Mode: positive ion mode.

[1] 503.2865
{81.071, 2785}(C6H9+) {83.087, 1051} {91.054, 1662}(C7H7+) {93.072, 2372} {95.086, 3593}(C7H11+) {105.071, 2201}(C8H9+) {107.086, 1366}(C8H11+) {119.086, 2597}(C9H11+) {121.102, 1949}(C9H13+) {133.101, 3100}(C10H13+) {147.117, 5068}(C11H15+) {161.133, 2219}(C12H17+) {175.150, 916} {187.146, 925} {203.181, 9999}(C15H23+) {204.180, 1492} {243.213, 1599} {263.200, 4663}(C17H27O2+) {281.211, 1348}(C17H29O3+) {323.222, 3711}(C19H31O4+) {415.183, 2425} {433.191, 2129}
Composition C25H43O10+; not identified further. Another ion of the same compound would help confirm this. Eluted at 260 s.

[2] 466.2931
{97.063, 890} {98.985, 1211}(H4O4P+) {121.097, 832} {133.100, 1460} {135.114, 1022} {149.091, 1197} {151.113, 1343}(C10H15O+) {166.104, 964} {208.115, 861} {213.188, 1766} {286.698, 817} {295.284, 817} {325.274, 9999}(C20H37O3+) {345.202, 1153} {353.161, 1416} {405.233, 1211} {407.240, 1416} {463.268, 3620} {464.268, 1577} {464.309, 1036} {464.353, 2438} {466.300, 1766}
Fragments are those of a lysophosphatidylethanolamine. Mass fits LPE 17:1, C22H44NO7P, as [M+H]+. Double-bond position and branching are not determined. Eluted at 273 s.

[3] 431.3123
{81.073, 2121} {83.087, 984} {85.104, 1193} {93.071, 804}(C7H9+) {95.087, 2219} {106.051, 7958}(C3H8NO3+) {109.106, 957} {116.034, 2968}(C4H6NO3+) {121.102, 1081}(C9H13+) {133.100, 887} {145.061, 9096}(C5H9N2O3+) {163.070, 6655} {251.239, 2385} {280.262, 1844} {298.275, 7211}(C18H36NO2+) {299.286, 1012} {326.271, 9999}(C19H36NO3+) {327.274, 2025} {395.291, 2191}(C22H39N2O4+ (2 H2O lost)) {413.303, 5727}(C22H41N2O5+ (H2O lost)) {414.308, 1276} {429.283, 1554}
C22H43N2O6+; most likely C22H42N2O6 as [M+H]+. No structure assigned. Class: Carboxylic acids and derivatives. Eluted at 276 s.
Chance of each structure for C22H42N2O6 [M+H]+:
N-3-hydroxy-13-methyl-hexadecanoyl glycyl-serine, CC(C)CCCCCCCCCCCC(O)CC(=O)NCC(=O)NC(CO)C(=O)O (0.46)
CCCCCCCCCCCCCCC(O)CC(=O)NCC(=O)NC(CO)C(=O)O (in silico) (0.04)
none of these (0.50)

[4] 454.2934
{216.063, 582}(C5H15NO6P+) {282.280, 1205}(C18H36NO+) {313.274, 9999}(C19H37O3+) {314.277, 1659} {393.240, 743}(C19H38O6P+ (C2H7NO lost)) {436.283, 524}(C21H43NO6P+ (H2O lost)) {454.292, 680}(precursor)
LPE 16:0, C21H44NO7P, [M+H]+; lysophosphatidylethanolamine by its class-specific fragments. Eluted at 277 s.

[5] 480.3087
{89.060, 343} {107.087, 326} {121.103, 314} {165.090, 1052}(C10H13O2+) {199.168, 449} {247.241, 334} {310.313, 340} {339.290, 9999}(C21H39O3+) {340.294, 1588} {425.334, 496}
LPE 18:1, C23H46NO7P, [M+H]+; lysophosphatidylethanolamine by its class-specific fragments. The chain is known only by its carbons and double bonds. Eluted at 280 s.

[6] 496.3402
{86.098, 1664} {89.060, 1031} {104.107, 5620}(C5H14NO+) {105.110, 446} {125.000, 1933}(C2H6O4P+) {133.086, 710} {184.073, 9213}(C5H15NO4P+) {185.075, 555} {227.198, 1290} {313.272, 306} {478.330, 712}(C24H49NO6P+ (H2O lost)) {493.316, 1118} {494.317, 308} {496.339, 9999}(precursor)
LPC 16:0, C24H50NO7P, [M+H]+; lysophosphatidylcholine by its class-specific fragments. The spectrum gives chain length, not branching or attachment site. Eluted at 285 s.

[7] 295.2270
{77.039, 1152}(C6H5+) {79.057, 1861} {81.072, 915} {82.069, 724} {83.050, 1758} {83.084, 827} {93.072, 2319} {95.051, 945} {95.087, 1373} {99.080, 1271}(C6H11O+) {121.105, 886} {135.119, 1831} {141.092, 886}(C8H13O2+) {147.118, 842}(C11H15+) {149.137, 1344} {150.136, 1034} {151.112, 1285}(C10H15O+) {179.143, 9999}(C12H19O+) {180.146, 738} {235.183, 886} {250.257, 1492} {277.217, 5214}(C18H29O2+ (H2O lost))
Composition C18H31O3+; not identified further. Eluted at 286 s.

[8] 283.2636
{81.069, 3171}(C6H9+) {83.086, 3796}(C6H11+) {85.102, 6049}(C6H13+) {95.085, 4743}(C7H11+) {97.066, 5131} {97.101, 5161}(C7H13+) {107.086, 2907}(C8H11+) {109.101, 2754}(C8H13+) {111.084, 2447} {115.077, 3059} {121.101, 3213}(C9H13+) {125.096, 6176}(C8H13O+) {135.116, 8705} {137.131, 2961} {149.132, 7660}(C11H17+) {153.127, 4868}(C10H17O+) {163.149, 4074} {177.164, 3142} {191.180, 3239} {247.241, 9999}(C18H31+ (2 H2O lost)) {248.247, 3547} {265.253, 7817}(C18H33O+ (H2O lost))
Composition C18H35O2+; not identified further. Eluted at 314 s.

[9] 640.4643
{171.139, 9999}(C10H19O2+) {172.143, 1020} {199.133, 1177}(C11H19O3+) {269.248, 453}(C17H33O2+) {640.467, 1664}(precursor)
C32H66NO11+; most likely C32H62O11 as [M+NH4]+. No structure assigned. Class: Fatty Acyls. Eluted at 345 s.
Chance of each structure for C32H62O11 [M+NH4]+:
CCCCCCCC(=O)OCCOCCOCCOCCOCCOCCOCCOCCOC(=O)CCCCCCC (0.49)
CCCCCCCC(=O)OCCOCCOCCOCCOCCOCCOCCOCCOC(=O)C(CC)CCCC (0.05)
none of these (0.46)

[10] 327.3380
{83.085, 473}(C6H11+) {89.062, 149} {89.107, 160}(C4H13N2+) {95.087, 694} {102.096, 153} {105.070, 185}(C8H9+) {107.088, 149} {109.101, 338}(C8H13+) {119.876, 181} {125.105, 149} {133.081, 217} {193.162, 146} {206.166, 171} {207.212, 416} {256.264, 413}(C16H34NO+ (C4H9N lost)) {264.280, 210} {308.296, 1202} {310.312, 3437}(C20H40NO+ (NH3 lost)) {311.312, 1124} {325.255, 462} {325.331, 203} {327.338, 9999}(precursor)
C20H43N2O+; most likely C20H42N2O as [M+H]+. No structure assigned. Eluted at 358 s.
Chance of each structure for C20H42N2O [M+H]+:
N-(2-aminoethyl)octadecanamide, CCCCCCCCCCCCCCCCCC(=O)NCCN (0.13)
palmitoylputrescine, CCCCCCCCCCCCCCCC(=O)NCCCCN (0.10)
4-amino-N-hexadecylbutanamide, CCCCCCCCCCCCCCCCNC(=O)CCCN (0.05)
none of these (0.72)

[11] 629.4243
{81.070, 85}(C6H9+) {89.061, 53}(C4H9O2+) {171.139, 59}(C10H19O2+) {199.171, 102}(C12H23O2+) {227.199, 56} {283.264, 666}(C18H35O2+) {284.269, 111} {291.226, 52} {387.323, 93}(C24H44NaO2+) {457.276, 105} {485.318, 127} {610.451, 72} {627.407, 321} {627.479, 57} {629.423, 9999}(precursor)
C32H62NaO10+; most likely C32H62O10 as [M+Na]+. No structure assigned. Class: Fatty Acyls. Eluted at 388 s.
Chance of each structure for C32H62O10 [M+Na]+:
CCCCCCCCCC(=O)OCCOCCOCCOCCOCCOCCOCCOC(=O)CCCCCCC (0.49)
CCCCCCCCCC(=O)OCCOCCOCCOCCOCCOCCOCCOC(=O)C(CC)CCCC (0.21)
none of these (0.30)

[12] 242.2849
{85.101, 2097}(C6H13+) {86.099, 460} {99.118, 487} {116.062, 460} {130.069, 298} {165.090, 352} {242.284, 9999}(precursor)
Composition C16H36N+; not identified further. Class: Organonitrogen compounds. Eluted at 389 s.

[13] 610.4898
{89.061, 362} {133.087, 421} {311.295, 9999}(C20H39O2+) {312.298, 1916} {593.463, 710}(C32H65O9+ (NH3 lost)) {610.489, 483}(precursor)
C32H68NO9+; most likely C32H64O9 as [M+NH4]+. No structure assigned. Class: Fatty Acyls. Eluted at 420 s.
Chance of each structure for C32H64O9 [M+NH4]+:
CCCCCCCCCCCCCCCCCC(=O)OCCOCCOCCOCCOCCOCCOCCO (0.30)
none of these (0.70)

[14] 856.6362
{89.061, 324} {171.138, 4868}(C10H19O2+) {172.143, 358} {199.170, 9950}(C12H23O2+) {200.172, 1328} {227.201, 9999}(C14H27O2+) {228.205, 1184} {255.233, 5742}(C16H31O2+) {256.238, 765} {856.636, 6498}(precursor)
C44H90NO14+; most likely C44H86O14 as [M+NH4]+. No structure assigned. Eluted at 436 s.
Chance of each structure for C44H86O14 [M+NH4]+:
CCCCCCCCCCCC(=O)OCCOCCOCCOCCOCCOCCOCCOCCOCCOCCOCCOC(=O)CCCCCCCCC (0.25)
CCCCCCCCCCCCCC(=O)OCCOCCOCCOCCOCCOCCOCCOCCOCCOCCOCCOC(=O)CCCCCCC (in silico) (0.16)
none of these (0.59)

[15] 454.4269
{82.069, 642} {109.101, 381} {224.239, 528} {236.237, 5468}(C16H30N+) {237.239, 904} {252.273, 752} {254.247, 1191} {264.269, 9999}(C18H34N+) {265.270, 1689} {282.279, 1297}(C18H36NO+) {406.402, 311} {418.410, 458} {436.415, 1743}(C28H54NO2+ (H2O lost)) {437.418, 634}
[M+H]+ of Cer 28:1;O2, C28H55NO3 (rule-based lipid annotation). Only the total of carbons and double bonds is known. Eluted at 438 s.

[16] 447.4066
{85.102, 1814} {89.061, 9999} {95.090, 466} {97.105, 801} {99.120, 564} {107.070, 2066}(C4H11O3+) {133.086, 5585} {134.088, 989} {136.022, 417} {151.095, 604} {165.094, 474} {177.110, 1405} {187.124, 425} {195.123, 5932}(C8H19O5+) {196.129, 678} {197.224, 547} {211.113, 376} {211.251, 482} {227.206, 409} {283.279, 580} {445.404, 555} {447.405, 1699}(precursor)
C26H55O5+; most likely C26H54O5 as [M+H]+. No structure assigned. Eluted at 455 s.
Chance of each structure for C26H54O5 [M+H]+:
2-[2-[2-(2-octadecoxyethoxy)ethoxy]ethoxy]ethanol, CCCCCCCCCCCCCCCCCCOCCOCCOCCOCCO (0.49)
none of these (0.51)

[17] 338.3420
{81.071, 1335}(C6H9+) {83.086, 2103}(C6H11+) {85.102, 682}(C6H13+) {95.086, 928}(C7H11+) {97.065, 692}(C6H9O+) {97.102, 1644}(C7H13+) {109.103, 666} {111.117, 1359}(C8H15+) {114.091, 659}(C6H12NO+) {121.102, 822}(C9H13+) {135.116, 744} {139.112, 511}(C9H15O+) {142.123, 687}(C8H16NO+) {149.133, 669}(C11H17+) {153.126, 690} {170.156, 472} {205.195, 477} {226.217, 614}(C14H28NO+) {303.304, 1190}(C22H39+ (H2O + NH3 lost)) {321.315, 2719}(C22H41O+ (NH3 lost)) {322.322, 612} {338.341, 9999}(precursor)
C22H44NO+; most likely C22H43NO as [M+H]+. No structure assigned. Class: Fatty Acyls. Eluted at 458 s.

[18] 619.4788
{171.138, 5356}(C10H19O2+) {172.143, 571} {199.170, 9999}(C12H23O2+) {200.173, 1176} {227.201, 9896}(C14H27O2+) {228.204, 1163} {255.232, 5288}(C16H31O2+) {256.236, 777} {339.326, 1918}(C22H43O2+) {340.329, 314}
Composition C34H67O9+; not identified further. Another ion of the same compound would help confirm this. Eluted at 459 s.

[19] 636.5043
{171.138, 8236}(C10H19O2+) {172.143, 446} {199.169, 6152}(C12H23O2+) {200.174, 754} {227.200, 7519}(C14H27O2+) {228.203, 765} {255.232, 9999}(C16H31O2+) {256.235, 1493} {311.299, 727} {339.326, 1155}(C22H43O2+) {413.250, 416} {636.504, 2776}(precursor)
C34H70NO9+; most likely C34H66O9 as [M+NH4]+. No structure assigned. Eluted at 460 s.
Chance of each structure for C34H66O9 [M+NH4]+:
CCCCCCCCCCCCCC(=O)OCCOCCOCCOCCOCCOCCOC(=O)CCCCCCC (in silico) (0.20)
CCCCCCCCCCCC(=O)OCCOCCOCCOCCOCCOCCOC(=O)CCCCCCCCC (0.03)
none of these (0.77)

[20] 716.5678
{184.074, 638} {227.199, 455} {252.268, 1562}(C17H34N+) {264.269, 9999}(C18H34N+) {265.273, 1736} {282.281, 818}(C18H36NO+) {506.497, 521} {518.494, 2046}(C34H64NO2+) {519.499, 937} {520.512, 435}(C34H66NO2+) {536.504, 3015}(C34H66NO3+) {537.511, 865} {698.554, 1991} {699.564, 1128} {700.574, 312}
C40H78NO9+; most likely C40H77NO9 as [M+H]+. No structure assigned. Class: Sphingolipids. Eluted at 468 s.

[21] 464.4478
{82.066, 400} {252.267, 745} {264.269, 9999}(C18H34N+) {265.270, 1432} {282.280, 1472}(C18H36NO+) {283.290, 319} {446.439, 318} {464.447, 1450}
Composition C30H58NO2+; not identified further. Class: Sphingolipids. Eluted at 475 s.

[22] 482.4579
{82.066, 360} {236.238, 314} {252.269, 850}(C17H34N+) {264.269, 9999}(C18H34N+) {265.273, 1525} {282.280, 1148}(C18H36NO+) {446.438, 339} {464.448, 1958}(C30H58NO2+ (H2O lost)) {465.449, 495}
Fragments are those of a ceramide. Mass fits Cer 18:1;O2/12:0, C30H59NO3, as [M+H]+. Double-bond positions are not determined. Eluted at 476 s.

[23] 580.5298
{82.067, 318} {252.267, 1031} {264.269, 9999}(C18H34N+) {265.273, 1882} {282.278, 1121}(C18H36NO+) {532.506, 343} {544.509, 1164}(C36H66NO2+ (2 H2O lost)) {545.516, 386} {562.520, 4187}(C36H68NO3+ (H2O lost)) {563.523, 1014}
C36H70NO4+; most likely C36H69NO4 as [M+H]+. No structure assigned. Class: Sphingolipids. Eluted at 478 s.

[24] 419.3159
{85.102, 2690}(C6H13+) {121.102, 502}(C9H13+) {127.127, 313} {127.146, 553} {149.024, 9999}(C8H5O3+) {150.028, 1396} {151.029, 342} {167.037, 916} {215.085, 327} {227.203, 451} {300.287, 436}
C26H43O4+; most likely C26H42O4 as [M+H]+. No structure assigned. Class: Benzene and substituted derivatives. Eluted at 485 s.
Chance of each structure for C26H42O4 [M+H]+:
Diisononyl phthalate, CC(C)CCCCCCOC(=O)c1ccccc1C(=O)OCCCCCCC(C)C (0.08)
bis(4,5-dimethylheptyl) benzene-1,2-dicarboxylate, CCC(C)C(C)CCCOC(=O)c1ccccc1C(=O)OCCCC(C)C(C)CC (0.06)
Dinonyl phthalate, CCCCCCCCCOC(=O)c1ccccc1C(=O)OCCCCCCCCC (0.04)
Octyl decyl phthalate, CCCCCCCCCCOC(=O)c1ccccc1C(=O)OCCCCCCCC (0.04)
bis(4,5,5-trimethylhexyl) benzene-1,2-dicarboxylate, CC(CCCOC(=O)c1ccccc1C(=O)OCCCC(C)C(C)(C)C)C(C)(C)C (0.03)
none of these (0.75)

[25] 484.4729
{81.070, 469} {83.086, 508}(C6H11+) {101.078, 392} {108.050, 354} {136.106, 377} {184.216, 523} {194.112, 438} {200.201, 2846}(C12H26NO+) {201.209, 646} {254.285, 1008}(C17H36N+) {264.268, 1069} {266.285, 2146}(C18H36N+) {267.285, 831} {284.296, 5707}(C18H38NO+) {285.303, 992} {302.313, 446} {303.305, 546} {448.459, 515} {466.462, 9999}(C30H60NO2+ (H2O lost)) {467.467, 2607} {482.398, 685} {484.471, 2246}(precursor)
[M+H]+ of C30H61NO3. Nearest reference: Cer 30:0;O2; the fit is partial. Only the total of carbons and double bonds is known. (ceramide). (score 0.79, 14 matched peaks). Eluted at 491 s.

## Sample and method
Species: Homo sapiens
Instrument: maXis
Preparation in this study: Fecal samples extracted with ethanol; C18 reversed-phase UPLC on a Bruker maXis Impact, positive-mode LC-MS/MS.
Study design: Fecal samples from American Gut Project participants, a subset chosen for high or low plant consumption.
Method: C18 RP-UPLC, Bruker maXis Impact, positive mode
Material: feces
Extract: ethanol
Data set: AGP high/low plant consumption subset
Accession: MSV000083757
